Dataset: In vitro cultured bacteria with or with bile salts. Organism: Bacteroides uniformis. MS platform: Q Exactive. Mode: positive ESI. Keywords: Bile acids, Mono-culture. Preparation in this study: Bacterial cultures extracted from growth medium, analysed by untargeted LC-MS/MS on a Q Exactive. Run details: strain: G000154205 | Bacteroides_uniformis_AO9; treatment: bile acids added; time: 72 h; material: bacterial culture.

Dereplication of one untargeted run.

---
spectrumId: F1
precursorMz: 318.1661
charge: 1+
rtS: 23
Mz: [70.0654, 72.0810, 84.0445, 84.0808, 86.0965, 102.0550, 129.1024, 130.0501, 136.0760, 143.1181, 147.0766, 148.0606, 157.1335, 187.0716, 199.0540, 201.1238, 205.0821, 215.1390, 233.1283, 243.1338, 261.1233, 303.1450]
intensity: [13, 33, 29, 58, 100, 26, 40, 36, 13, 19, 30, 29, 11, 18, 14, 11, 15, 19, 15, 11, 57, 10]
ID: Likely formula C13H23N3O6 ([M+H]+, ion C13H24N3O6+).
Peak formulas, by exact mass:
70.0654 C4H8N+
72.0810 C4H10N+
84.0445 C4H6NO+
84.0808 C5H10N+
86.0965 C5H12N+
102.0550 C4H8NO2+
129.1024 C6H13N2O+
130.0501 C5H8NO3+
136.0760 C8H10NO+
143.1181 C7H15N2O+
147.0766 C5H11N2O3+
148.0606 C5H10NO4+
157.1335 C8H17N2O+
187.0716 C7H11N2O4+
201.1238 C9H17N2O3+
205.0821 C7H13N2O5+
215.1390 C10H19N2O3+
243.1338 C11H19N2O4+ loss of C2H5NO2

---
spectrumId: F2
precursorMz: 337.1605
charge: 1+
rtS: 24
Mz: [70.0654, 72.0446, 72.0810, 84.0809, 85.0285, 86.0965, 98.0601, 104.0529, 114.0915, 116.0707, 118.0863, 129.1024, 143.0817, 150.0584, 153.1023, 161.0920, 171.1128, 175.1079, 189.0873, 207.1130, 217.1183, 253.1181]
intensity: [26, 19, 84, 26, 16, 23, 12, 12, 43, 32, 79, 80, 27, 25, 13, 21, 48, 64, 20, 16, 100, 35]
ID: Likely formula C13H24N2O8 ([M+H]+, ion C13H25N2O8+). Class: Carboxylic acids and derivatives.
Peak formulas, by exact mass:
70.0654 C4H8N+
72.0446 C3H6NO+
72.0810 C4H10N+
84.0809 C5H10N+
85.0285 C4H5O2+
86.0965 C5H12N+
98.0601 C5H8NO+
114.0915 C6H12NO+
116.0707 C5H10NO2+
118.0863 C5H12NO2+
129.1024 C6H13N2O+
143.0817 C6H11N2O2+
153.1023 C8H13N2O+
161.0920 C6H13N2O3+
171.1128 C8H15N2O2+
175.1079 C7H15N2O3+
189.0873 C7H13N2O4+
207.1130 C11H15N2O2+
217.1183 C9H17N2O4+
253.1181 C12H17N2O4+ loss of CH8O4

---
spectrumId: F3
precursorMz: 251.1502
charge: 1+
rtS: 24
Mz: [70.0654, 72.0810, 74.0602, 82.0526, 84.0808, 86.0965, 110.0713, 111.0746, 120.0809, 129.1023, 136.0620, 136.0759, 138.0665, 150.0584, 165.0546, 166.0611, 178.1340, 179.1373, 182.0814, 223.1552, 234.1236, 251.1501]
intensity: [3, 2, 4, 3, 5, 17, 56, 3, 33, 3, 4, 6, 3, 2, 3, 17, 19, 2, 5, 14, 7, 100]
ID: Composition C12H19N4O2+; not identified further. Class: Carboxylic acids and derivatives.
Peak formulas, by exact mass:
70.0654 C4H8N+
74.0602 C3H8NO+
84.0808 C5H10N+
86.0965 C5H12N+
110.0713 C5H8N3+
120.0809 C8H10N+
129.1023 C6H13N2O+
136.0759 C8H10NO+
138.0665 C6H8N3O+
166.0611 C7H8N3O2+ loss of C5H11N
178.1340 C10H16N3+ loss of C2H3NO2
223.1552 C11H19N4O+ loss of CO
234.1236 C12H16N3O2+ loss of NH3
251.1501 C12H19N4O2+ precursor
